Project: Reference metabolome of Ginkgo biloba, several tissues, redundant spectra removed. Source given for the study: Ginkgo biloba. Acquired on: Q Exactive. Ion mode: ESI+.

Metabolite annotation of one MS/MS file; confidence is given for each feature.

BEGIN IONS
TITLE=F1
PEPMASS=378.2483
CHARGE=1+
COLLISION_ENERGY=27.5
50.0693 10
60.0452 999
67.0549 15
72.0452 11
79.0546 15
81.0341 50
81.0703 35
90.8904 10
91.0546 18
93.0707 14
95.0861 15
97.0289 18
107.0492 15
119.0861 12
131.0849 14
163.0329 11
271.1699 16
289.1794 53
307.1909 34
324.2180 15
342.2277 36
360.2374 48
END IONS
Likely formula C18H35NO7 ([M+H]+, ion C18H36NO7+).
Fragment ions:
60.0452: C2H6NO+
81.0341: C5H5O+
289.1794: C18H25O3+ loss of H11NO4
360.2374: C18H34NO6+ loss of H2O
Structure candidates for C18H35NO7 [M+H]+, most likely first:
O=C(CCCO)CCCCC(O)CCCC(O)C1NC(CO)C(O)C1O (10%)
COC1NC(C(O)CCCC(O)CCCCC(=O)CCCO)C(O)C1O (8%)
NC(CO)C(O)C=CCCCCCCCCC(O)C(O)C(O)CC(=O)O (in silico) (4%)
something else (78%)

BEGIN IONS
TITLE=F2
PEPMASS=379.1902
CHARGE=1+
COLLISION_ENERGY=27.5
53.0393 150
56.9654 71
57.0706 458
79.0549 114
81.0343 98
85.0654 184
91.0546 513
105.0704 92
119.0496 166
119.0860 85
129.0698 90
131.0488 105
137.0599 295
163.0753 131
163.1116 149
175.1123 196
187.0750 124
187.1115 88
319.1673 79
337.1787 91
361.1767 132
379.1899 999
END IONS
The ion is C24H27O4+.
Fragment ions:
53.0393: C4H5+
57.0706: C4H9+
79.0549: C6H7+
81.0343: C5H5O+
85.0654: C5H9O+
91.0546: C7H7+
105.0704: C8H9+
119.0496: C8H7O+
119.0860: C9H11+
129.0698: C10H9+
131.0488: C9H7O+
137.0599: C8H9O2+
163.0753: C10H11O2+
163.1116: C11H15O+
175.1123: C12H15O+
187.0750: C12H11O2+
187.1115: C13H15O+
379.1899: C24H27O4+ precursor

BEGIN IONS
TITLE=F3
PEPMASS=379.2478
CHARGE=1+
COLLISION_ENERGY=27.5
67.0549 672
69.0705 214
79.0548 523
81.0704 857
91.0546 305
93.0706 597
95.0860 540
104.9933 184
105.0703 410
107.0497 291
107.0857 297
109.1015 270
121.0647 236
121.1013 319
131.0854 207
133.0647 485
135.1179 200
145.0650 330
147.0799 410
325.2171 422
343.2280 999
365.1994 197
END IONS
Likely formula C22H34O5 ([M+H]+, ion C22H35O5+).
Fragment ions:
67.0549: C5H7+
69.0705: C5H9+
79.0548: C6H7+
81.0704: C6H9+
91.0546: C7H7+
93.0706: C7H9+
95.0860: C7H11+
105.0703: C8H9+
107.0497: C7H7O+
107.0857: C8H11+
109.1015: C8H13+
121.0647: C8H9O+
121.1013: C9H13+
131.0854: C10H11+
133.0647: C9H9O+
135.1179: C10H15+
145.0650: C10H9O+
147.0799: C10H11O+
325.2171: C22H29O2+ loss of 3 H2O
343.2280: C22H31O3+ loss of 2 H2O

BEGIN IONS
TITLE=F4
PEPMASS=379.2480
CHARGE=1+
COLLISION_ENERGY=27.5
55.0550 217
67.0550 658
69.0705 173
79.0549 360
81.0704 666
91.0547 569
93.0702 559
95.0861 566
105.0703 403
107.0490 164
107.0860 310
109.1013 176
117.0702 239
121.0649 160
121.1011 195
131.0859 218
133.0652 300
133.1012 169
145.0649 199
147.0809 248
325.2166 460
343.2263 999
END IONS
Likely formula C22H34O5 ([M+H]+, ion C22H35O5+).
Fragment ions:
55.0550: C4H7+
67.0550: C5H7+
69.0705: C5H9+
79.0549: C6H7+
81.0704: C6H9+
91.0547: C7H7+
93.0702: C7H9+
95.0861: C7H11+
105.0703: C8H9+
107.0490: C7H7O+
107.0860: C8H11+
109.1013: C8H13+
117.0702: C9H9+
121.0649: C8H9O+
121.1011: C9H13+
131.0859: C10H11+
133.0652: C9H9O+
133.1012: C10H13+
145.0649: C10H9O+
147.0809: C10H11O+
325.2166: C22H29O2+ loss of 3 H2O
343.2263: C22H31O3+ loss of 2 H2O

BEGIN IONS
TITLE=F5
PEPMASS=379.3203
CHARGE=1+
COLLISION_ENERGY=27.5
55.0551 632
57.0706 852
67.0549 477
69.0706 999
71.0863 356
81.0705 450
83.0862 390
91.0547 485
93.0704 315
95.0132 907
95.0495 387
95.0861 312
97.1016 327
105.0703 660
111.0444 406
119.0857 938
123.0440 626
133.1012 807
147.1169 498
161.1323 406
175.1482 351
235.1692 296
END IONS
Likely formula C24H42O3 ([M+H]+, ion C24H43O3+).
Fragment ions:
55.0551: C4H7+
57.0706: C4H9+
67.0549: C5H7+
69.0706: C5H9+
71.0863: C5H11+
81.0705: C6H9+
83.0862: C6H11+
91.0547: C7H7+
93.0704: C7H9+
95.0132: C5H3O2+
95.0495: C6H7O+
95.0861: C7H11+
97.1016: C7H13+
105.0703: C8H9+
111.0444: C6H7O2+
119.0857: C9H11+
123.0440: C7H7O2+
133.1012: C10H13+
147.1169: C11H15+
161.1323: C12H17+
175.1482: C13H19+
235.1692: C15H23O2+
Structure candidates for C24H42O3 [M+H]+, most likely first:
3-[(E)-icos-12-enyl]oxolane-2,5-dione, CCCCCCCC=CCCCCCCCCCCCC1CC(=O)OC1=O (12%)
CCCCCCCCCCCCCCCCCC(O)Cc1cccc(=O)o1 (in silico) (3%)
something else (85%)

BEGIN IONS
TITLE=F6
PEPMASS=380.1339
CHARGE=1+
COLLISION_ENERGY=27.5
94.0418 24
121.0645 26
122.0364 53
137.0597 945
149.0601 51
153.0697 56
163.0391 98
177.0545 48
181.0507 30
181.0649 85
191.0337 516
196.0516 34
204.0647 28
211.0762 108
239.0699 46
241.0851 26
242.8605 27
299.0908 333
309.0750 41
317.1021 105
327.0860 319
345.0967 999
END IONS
Likely formula C18H18O8 ([M+NH4]+, ion C18H22NO8+).
Fragment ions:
137.0597: C8H9O2+
149.0601: C9H9O2+
153.0697: C12H9+
163.0391: C9H7O3+
177.0545: C10H9O3+
181.0649: C13H9O+
191.0337: C10H7O4+
211.0762: C14H11O2+
239.0699: C15H11O3+
299.0908: C17H15O5+ loss of CH7NO3
317.1021: C17H17O6+ loss of CH5NO2
327.0860: C18H15O6+ loss of 2 H2O + NH3
345.0967: C18H17O7+ loss of H2O + NH3
Structure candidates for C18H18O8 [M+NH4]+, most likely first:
COc1cc(CC(C(=O)O)c2cc(C(=O)O)cc(OC)c2O)ccc1O (in silico) (7%)
bis[(4-hydroxy-3-methoxyphenyl)methyl], COc1cc(COC(=O)C(=O)OCc2ccc(O)c(OC)c2)ccc1O (4%)
COc1cc(CC(=O)OC(C(=O)O)c2ccc(O)c(OC)c2)ccc1O (4%)
something else (85%)

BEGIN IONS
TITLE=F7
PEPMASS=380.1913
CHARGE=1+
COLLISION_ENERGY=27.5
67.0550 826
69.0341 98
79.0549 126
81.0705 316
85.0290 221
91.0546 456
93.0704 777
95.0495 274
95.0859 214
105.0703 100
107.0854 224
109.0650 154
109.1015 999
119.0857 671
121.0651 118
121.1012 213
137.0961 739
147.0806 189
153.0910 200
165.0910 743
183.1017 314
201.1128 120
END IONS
Likely formula C16H26O9 ([M+NH4]+, ion C16H30NO9+). Class: Prenol lipids.
Fragment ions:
67.0550: C5H7+
69.0341: C4H5O+
79.0549: C6H7+
81.0705: C6H9+
85.0290: C4H5O2+
91.0546: C7H7+
93.0704: C7H9+
95.0495: C6H7O+
95.0859: C7H11+
105.0703: C8H9+
107.0854: C8H11+
109.0650: C7H9O+
109.1015: C8H13+
119.0857: C9H11+
121.0651: C8H9O+
121.1012: C9H13+
137.0961: C9H13O+
147.0806: C10H11O+
153.0910: C9H13O2+
165.0910: C10H13O2+
183.1017: C10H15O3+
201.1128: C10H17O4+

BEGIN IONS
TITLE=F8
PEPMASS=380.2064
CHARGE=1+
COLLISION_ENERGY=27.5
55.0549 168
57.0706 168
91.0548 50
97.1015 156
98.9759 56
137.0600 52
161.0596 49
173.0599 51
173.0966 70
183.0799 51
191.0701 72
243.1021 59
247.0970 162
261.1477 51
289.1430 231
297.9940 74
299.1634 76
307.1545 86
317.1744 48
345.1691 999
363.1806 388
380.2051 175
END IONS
Likely formula C20H26O6 ([M+NH4]+, ion C20H30NO6+).
Fragment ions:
55.0549: C4H7+
57.0706: C4H9+
91.0548: C7H7+
97.1015: C7H13+
137.0600: C8H9O2+
161.0596: C10H9O2+
173.0599: C11H9O2+
173.0966: C12H13O+
183.0799: C13H11O+
191.0701: C11H11O3+
247.0970: C14H15O4+
289.1430: C17H21O4+ loss of C3H9NO2
307.1545: C17H23O5+ loss of C3H7NO
317.1744: C19H25O4+ loss of CH5NO2
345.1691: C20H25O5+ loss of H2O + NH3
363.1806: C20H27O6+ loss of NH3
380.2051: C20H30NO6+ precursor
